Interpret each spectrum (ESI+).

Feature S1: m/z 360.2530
60.0451:14[C2H6NO+] 74.0970:11[C4H12N+] 81.0704:16[C6H9+] 95.0858:15[C7H11+] 105.0702:10[C8H9+] 107.0857:14[C8H11+] 109.1015:43[C8H13+] 121.1013:12 123.1169:37 131.0855:16 133.1012:90 135.1167:10 147.1168:25 159.1169:14 173.1325:48 255.2104:28[C19H27+] 301.2160:100[C20H29O2+] 302.2194:26
What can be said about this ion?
C22H34NO3+; most likely C22H33NO3 as [M+H]+. No structure assigned. tR 462 s.

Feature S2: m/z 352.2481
57.0705:17[C4H9+] 60.0450:23 69.0706:14[C5H9+] 74.0970:100 81.0704:38[C6H9+] 93.0704:19[C7H9+] 95.0860:37[C7H11+] 105.0702:18[C8H9+] 107.0858:26[C8H11+] 109.1016:23[C8H13+] 119.0856:16[C9H11+] 121.1012:17 133.1011:22 147.1170:15 151.1119:19[C10H15O+] 243.2105:36[C18H27+] 253.1945:20[C19H25+] 271.2052:60[C19H27O+]
What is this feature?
Composition C20H34NO4+; not identified further. tR 456 s.

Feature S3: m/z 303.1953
81.0704:14[C6H9+] 93.0703:10[C7H9+] 95.0859:21[C7H11+] 107.0857:13[C8H11+] 109.1014:13[C8H13+] 119.0857:11[C9H11+] 121.1013:64 133.1011:15 137.0960:55[C9H13O+] 139.1117:27[C9H15O+] 147.1167:16 149.0960:19[C10H13O+] 163.1116:15[C11H15O+] 167.1066:11[C10H15O2+] 239.1791:14[C18H23+] 257.1897:61[C18H25O+] 258.1932:13 303.1952:100[precursor]
Identity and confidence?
C19H27O3+; most likely C19H26O3 as [M+H]+. No structure assigned. Likely class: Prenol lipids. tR 468 s.
Possible structures for C19H26O3 [M+H]+ (probability): CC1(C(=O)O)CCCC2(C)C3=CCC4CC3(CCC12)CC4=O (14%) | CC12CCCC3(COC1=O)C1CCC4CC1(CCC23)CC4=O (10%) | CC12CCCC3(OC1=O)C2CCC12CC(=O)C(CCC13C)C2 (5%) | other (71%)

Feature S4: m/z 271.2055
60.0450:58 67.0548:38[C5H7+] 81.0704:68[C6H9+] 95.0858:75[C7H11+] 105.0701:40[C8H9+] 107.0858:60[C8H11+] 109.1014:100[C8H13+] 119.0857:43[C9H11+] 121.1012:39 133.1011:53 145.1014:48 147.1169:63 149.0960:40[C10H13O+] 159.1167:66 173.1324:45 243.2102:36[C18H27+] 253.1950:42[C19H25+] 271.2054:98[precursor]
Best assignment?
Composition C19H27O+; not identified further. tR 456 s.

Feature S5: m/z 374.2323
60.0450:23[C2H6NO+] 74.0970:100[C4H12N+] 81.0703:20[C6H9+] 93.0703:14[C7H9+] 95.0860:29[C7H11+] 105.0703:15[C8H9+] 107.0859:29[C8H11+] 109.1014:46[C8H13+] 119.0493:13[C8H7O+] 121.1014:18 133.1012:23 149.0961:83[C10H13O+] 155.1067:14[C9H15O2+] 161.0961:44[C11H13O+] 269.1895:66[C19H25O+] 270.1927:19 297.1845:16[C20H25O2+] 315.1940:23
Which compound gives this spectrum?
Composition C22H32NO4+; not identified further. tR 461 s.

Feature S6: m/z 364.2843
60.0450:19[C2H6NO+] 74.0970:20[C4H12N+] 81.0704:100[C6H9+] 84.0813:24[C5H10N+] 95.0858:33[C7H11+] 107.0858:45[C8H11+] 109.1014:31[C8H13+] 119.0856:21[C9H11+] 121.1013:31 126.0912:21[C7H12NO+] 147.1167:22 161.1323:33[C12H17+] 163.1480:50[C12H19+] 173.1323:22 177.1636:55[C13H21+] 189.1637:20[C14H21+] 205.1586:27[C14H21O+] 269.2257:31
Annotation?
Composition C22H38NO3+; not identified further. tR 451 s.

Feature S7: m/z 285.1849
60.0450:18 81.0704:22[C6H9+] 85.0653:99[C5H9O+] 93.0704:14[C7H9+] 95.0859:15[C7H11+] 107.0858:22[C8H11+] 109.1015:15[C8H13+] 133.1012:15 159.0803:24[C11H11O+] 159.1170:14 161.0959:29[C11H13O+] 163.0753:100[C10H11O2+] 171.1167:21 225.1271:68[C16H17O+] 226.1307:15 267.1741:38[C19H23O+] 269.1904:21 285.1835:26[precursor]
Best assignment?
Composition C19H25O2+; not identified further. tR 457 s.

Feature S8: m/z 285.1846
69.0705:6[C5H9+] 71.0498:5[C4H7O+] 81.0704:7[C6H9+] 85.0653:6[C5H9O+] 95.0859:7[C7H11+] 107.0857:5[C8H11+] 109.1015:5[C8H13+] 145.1013:4 159.1169:4 171.1167:5 183.1169:4[C14H15+] 211.1116:100[C15H15O+] 212.1151:17 267.1742:19[C19H23O+] 268.1779:5 268.2632:10 285.1848:22[precursor]
What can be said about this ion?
Composition C19H25O2+; not identified further. tR 465 s.

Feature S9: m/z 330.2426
81.0704:13[C6H9+] 93.0703:11[C7H9+] 95.0859:13[C7H11+] 105.0702:9[C8H9+] 107.0858:12[C8H11+] 109.1015:13[C8H13+] 119.0857:8[C9H11+] 121.0286:15[C7H5O2+] 121.1014:11 133.1012:22 145.1012:9 147.0804:15[C10H11O+] 159.0805:11[C11H11O+] 159.1168:10 161.0960:58[C11H13O+] 253.1946:10[C19H25+] 271.2054:100[C19H27O+] 272.2086:23
What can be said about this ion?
Ion formula probably C21H32NO2+. tR 450 s.

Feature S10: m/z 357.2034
60.0451:38 69.0705:15[C5H9+] 74.0970:20 81.0704:14[C6H9+] 95.0860:19[C7H11+] 109.1015:25[C8H13+] 111.1171:33[C8H15+] 131.0856:46 133.1012:17 145.1014:21 159.1169:15 173.1325:34 203.1067:87[C13H15O2+] 253.1953:20[C19H25+] 255.2109:35[C19H27+] 299.1997:15 301.2162:28 357.2038:100[precursor]
Which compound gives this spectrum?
C20H30NaO4+; most likely C20H30O4 as [M+Na]+. No structure assigned. tR 456 s.

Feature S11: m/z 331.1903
60.0450:8 81.0704:11[C6H9+] 93.0703:9[C7H9+] 95.0859:16[C7H11+] 107.0858:22[C8H11+] 109.1015:12[C8H13+] 121.1013:12 135.1168:9 149.0960:12[C10H13O+] 163.0752:100[C10H11O2+] 164.0788:13 175.1116:8[C12H15O+] 203.1062:10[C13H15O2+] 267.1734:8 271.2048:18 285.1846:24[C19H25O2+] 287.2006:8[C19H27O2+] 331.1885:10[precursor]
Best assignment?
C20H27O4+; most likely C20H26O4 as [M+H]+. No structure assigned. tR 457 s.

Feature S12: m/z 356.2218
60.0451:24[C2H6NO+] 74.0970:34[C4H12N+] 81.0705:18[C6H9+] 95.0860:20[C7H11+] 107.0859:14[C8H11+] 109.1017:24[C8H13+] 133.1012:22 145.1013:12 157.1013:21 171.1165:13 187.1121:14[C13H15O+] 195.1170:39[C15H15+] 209.1323:20[C16H17+] 251.1794:100[C19H23+] 252.1828:24 253.1929:15 297.1834:25 299.1995:12
What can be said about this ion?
Composition C22H30NO3+; not identified further. tR 459 s.

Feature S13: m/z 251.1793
69.0704:8[C5H9+] 81.0704:11[C6H9+] 95.0859:12[C7H11+] 129.0699:8[C10H9+] 155.0854:71[C12H11+] 156.0888:7 157.1011:21 169.1010:13[C13H13+] 171.1168:10 181.1010:19[C14H13+] 183.1169:12[C14H15+] 195.1167:100[C15H15+] 196.1202:20 197.1325:35[C15H17+] 209.1323:28[C16H17+] 211.1480:35[C16H19+] 236.1557:19[C18H20+•] 251.1791:72[precursor]
What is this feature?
Composition C19H23+; not identified further. tR 464 s.

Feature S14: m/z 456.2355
57.0705:13[C4H9+] 60.0450:23[C2H6NO+] 74.0970:100[C4H12N+] 81.0704:19[C6H9+] 93.0703:15[C7H9+] 95.0860:16[C7H11+] 105.0704:12[C8H9+] 107.0859:14[C8H11+] 109.1014:13[C8H13+] 119.0857:13[C9H11+] 121.1012:17 133.1012:14 136.0618:18 145.1012:12 147.0804:25[C10H11O+] 161.0960:15[C11H13O+] 397.1985:11[C22H30NaO5+] 456.2335:14[precursor]
Which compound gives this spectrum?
Composition C24H35NNaO6+; not identified further. This ion alone may not settle the call. tR 468 s.

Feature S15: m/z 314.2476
60.0451:10[C2H6NO+] 81.0704:11[C6H9+] 95.0859:20[C7H11+] 107.0858:15[C8H11+] 109.1015:52[C8H13+] 121.1014:22 131.0856:23 133.1012:32 145.1012:11 147.1168:12 159.1168:21 173.1325:40 185.1324:15[C14H17+] 187.1117:13[C13H15O+] 255.2105:100[C19H27+] 256.2140:23 257.2259:22[C19H29+] 314.2473:30[precursor]
Annotation?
Composition C21H32NO+; not identified further. tR 472 s.

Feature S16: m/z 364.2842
60.0451:22[C2H6NO+] 74.0970:50[C4H12N+] 81.0704:100[C6H9+] 93.0703:17[C7H9+] 95.0859:38[C7H11+] 107.0858:36[C8H11+] 109.1015:24[C8H13+] 119.0856:21[C9H11+] 121.1013:33 133.1011:17 147.1167:15 159.1165:16 161.1323:23[C12H17+] 163.1480:22[C12H19+] 173.1324:19 177.1638:61[C13H21+] 205.1585:14[C14H21O+] 229.1949:16[C17H25+]
Best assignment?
Composition C22H38NO3+; not identified further. tR 460 s.

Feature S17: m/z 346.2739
60.0450:56[C2H6NO+] 69.0705:33[C5H9+] 81.0704:51[C6H9+] 93.0703:31[C7H9+] 95.0859:62[C7H11+] 107.0858:63[C8H11+] 109.1014:58[C8H13+] 119.0856:66[C9H11+] 121.1013:70 123.1169:28 133.1012:39 135.0804:26[C9H11O+] 135.1168:32 145.1011:30 147.1168:26 149.0961:40[C10H13O+] 163.1114:27[C11H15O+] 346.2740:100[precursor]
What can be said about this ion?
Composition C22H36NO2+; not identified further. Likely class: Prenol lipids. tR 458 s.

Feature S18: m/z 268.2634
55.0549:20[C4H7+] 56.0502:26[C3H6N+] 57.0706:21[C4H9+] 67.0549:20[C5H7+] 69.0705:32[C5H9+] 81.0704:30[C6H9+] 83.0860:25[C6H11+] 93.0703:17[C7H9+] 95.0859:31[C7H11+] 97.1016:14[C7H13+] 107.0858:20[C8H11+] 109.1014:26[C8H13+] 121.1013:17 147.1166:16 211.1118:24 238.2529:18[C16H32N+] 250.2527:16[C17H32N+] 268.2632:100[precursor]
Best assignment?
Composition C17H34NO+; not identified further. tR 471 s.

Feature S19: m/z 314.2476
60.0451:62[C2H6NO+] 81.0704:27[C6H9+] 95.0859:36[C7H11+] 107.0857:27[C8H11+] 109.1014:44[C8H13+] 119.0857:24[C9H11+] 121.1013:28 131.0856:26 133.1012:43 145.1011:25 147.1169:34 159.1168:35 173.1324:45 187.1116:22[C13H15O+] 199.1480:27[C15H19+] 255.2105:100[C19H27+] 256.2138:22 257.2260:45[C19H29+]
What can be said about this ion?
Composition C21H32NO+; not identified further. tR 455 s.

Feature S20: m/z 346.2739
60.0450:52[C2H6NO+] 69.0705:20[C5H9+] 81.0704:25[C6H9+] 93.0703:19[C7H9+] 95.0859:37[C7H11+] 97.0652:21[C6H9O+] 105.0701:15[C8H9+] 107.0858:37[C8H11+] 109.1014:31[C8H13+] 119.0857:48[C9H11+] 121.1013:43 133.1012:19 135.1168:19 145.1011:28 149.0961:23[C10H13O+] 163.1117:23[C11H15O+] 163.1480:17[C12H19+] 346.2737:100[precursor]
Annotation?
Composition C22H36NO2+; not identified further. Likely class: Prenol lipids. tR 452 s.

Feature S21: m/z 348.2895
74.0970:45[C4H12N+] 81.0704:70[C6H9+] 93.0704:51[C7H9+] 95.0860:97[C7H11+] 105.0700:50[C8H9+] 107.0858:73[C8H11+] 109.1015:100[C8H13+] 119.0858:72[C9H11+] 121.1013:67 123.1170:49 133.1012:72 135.1169:45 147.1168:48 149.1324:56[C11H17+] 191.1795:54[C14H23+] 217.1585:88[C15H21O+] 271.2415:39[C20H31+] 348.2886:42[precursor]
What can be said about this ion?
Composition C22H38NO2+; not identified further. tR 463 s.

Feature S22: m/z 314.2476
60.0450:13[C2H6NO+] 95.0859:23[C7H11+] 107.0858:16[C8H11+] 109.1014:57[C8H13+] 121.1013:26 131.0855:34 133.1012:34 145.1011:12 149.0960:12[C10H13O+] 159.1168:24 173.1324:45 185.1324:18[C14H17+] 199.1479:12[C15H19+] 255.2104:100[C19H27+] 256.2139:23 257.2256:13 269.1897:13[C19H25O+] 314.2475:35[precursor]
What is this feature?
Composition C21H32NO+; not identified further. tR 466 s.

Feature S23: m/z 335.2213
67.0548:13[C5H7+] 71.0498:26[C4H7O+] 81.0704:32[C6H9+] 89.0602:68 93.0703:33[C7H9+] 95.0859:36[C7H11+] 105.0702:16[C8H9+] 107.0859:23[C8H11+] 109.1015:39[C8H13+] 119.0857:25[C9H11+] 121.1013:31 131.0856:14 133.1015:13 145.1012:25 159.1170:14 201.1637:100[C15H21+] 202.1671:17 271.2056:13[C19H27O+]
What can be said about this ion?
C20H31O4+; most likely C20H30O4 as [M+H]+. No structure assigned. tR 451 s.
Possible structures for C20H30O4 [M+H]+ (probability): CC(C)C1(O)C=C2C(=O)CC3C(C)(C(=O)O)CCCC3(C)C2CC1 (8%) | CC1(C(=O)O)CCCC2(C)C3CC4OC(C)(C)C4(O)C=C3CCC12 (4%) | other (88%)

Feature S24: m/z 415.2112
60.0450:6 74.0970:28 81.0704:8[C6H9+] 93.0702:6[C7H9+] 95.0859:8[C7H11+] 105.0701:5[C8H9+] 107.0859:6[C8H11+] 109.1014:5[C8H13+] 119.0856:100[C9H11+] 120.0888:10 121.1013:9 131.0857:5 133.1011:5 136.0618:14 185.0959:9[C13H13O+] 303.1566:16
Identity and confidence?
Composition C24H31O6+; not identified further. tR 472 s.

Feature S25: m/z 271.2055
81.0703:13[C6H9+] 95.0859:19[C7H11+] 105.0701:19[C8H9+] 107.0858:13[C8H11+] 109.1014:25[C8H13+] 119.0856:14[C9H11+] 121.1012:10 131.0856:14 133.1012:24 143.0852:11[C11H11+] 145.1014:10 147.0804:18[C10H11O+] 161.0959:100[C11H13O+] 162.0995:14 171.1166:13 197.1323:11[C15H17+] 253.1946:16[C19H25+] 271.2052:62[precursor]
Which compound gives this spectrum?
Composition C19H27O+; not identified further. tR 451 s.

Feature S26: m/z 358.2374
60.0451:18[C2H6NO+] 74.0970:10[C4H12N+] 81.0704:9[C6H9+] 95.0860:14[C7H11+] 107.0859:9[C8H11+] 109.1013:9[C8H13+] 131.0858:8 133.1013:14 155.0854:20[C12H11+] 159.1167:20 171.1169:8 173.1324:11 197.1323:15[C15H17+] 211.1481:40[C16H19+] 212.1517:9 253.1949:100[C19H25+] 254.1983:22 299.1997:29
What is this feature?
Composition C22H32NO3+; not identified further. tR 473 s.

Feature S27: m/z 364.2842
57.0706:12[C4H9+] 60.0451:22[C2H6NO+] 69.0705:8[C5H9+] 74.0970:100[C4H12N+] 81.0704:30[C6H9+] 93.0702:11[C7H9+] 95.0858:20[C7H11+] 107.0857:21[C8H11+] 109.1013:15[C8H13+] 119.0856:14[C9H11+] 121.1013:19 133.1011:10 147.1167:9 149.1324:9[C11H17+] 161.1326:9[C12H17+] 163.1482:11[C12H19+] 173.1324:8 177.1636:15[C13H21+]
What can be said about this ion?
Composition C22H38NO3+; not identified further. tR 465 s.

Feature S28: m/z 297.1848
69.0705:7[C5H9+] 95.0859:10[C7H11+] 131.0855:12 145.1011:26 155.0854:7[C12H11+] 157.1011:26 169.1010:10[C13H13+] 171.1166:12 181.1008:11[C14H13+] 183.1168:10[C14H15+] 195.1167:69[C15H15+] 196.1202:13 209.1323:16[C16H17+] 236.1556:9 251.1791:100[C19H23+] 252.1825:24 282.1608:6 297.1844:26[precursor]
Identity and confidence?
Composition C20H25O2+; not identified further. tR 464 s.

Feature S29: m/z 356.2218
60.0450:7[C2H6NO+] 95.0859:4[C7H11+] 131.0856:4 157.1011:15 171.1168:8 181.1010:5[C14H13+] 183.1168:4[C14H15+] 195.1167:38[C15H15+] 196.1201:7 209.1323:8[C16H17+] 251.1791:100[C19H23+] 252.1825:25 297.1845:24[C20H25O2+] 298.1878:7
Annotation?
Composition C22H30NO3+; not identified further. tR 464 s.

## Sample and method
Source given for the study: environmental samples
Mass spectrometer: Q Exactive HF
Preparation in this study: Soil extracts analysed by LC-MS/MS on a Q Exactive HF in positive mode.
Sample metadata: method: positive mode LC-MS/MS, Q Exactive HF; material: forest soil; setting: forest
Title: Tuebingen Forest Soil Meta-Metabolome
Keywords: Soil, Meta-Metabolome
MassIVE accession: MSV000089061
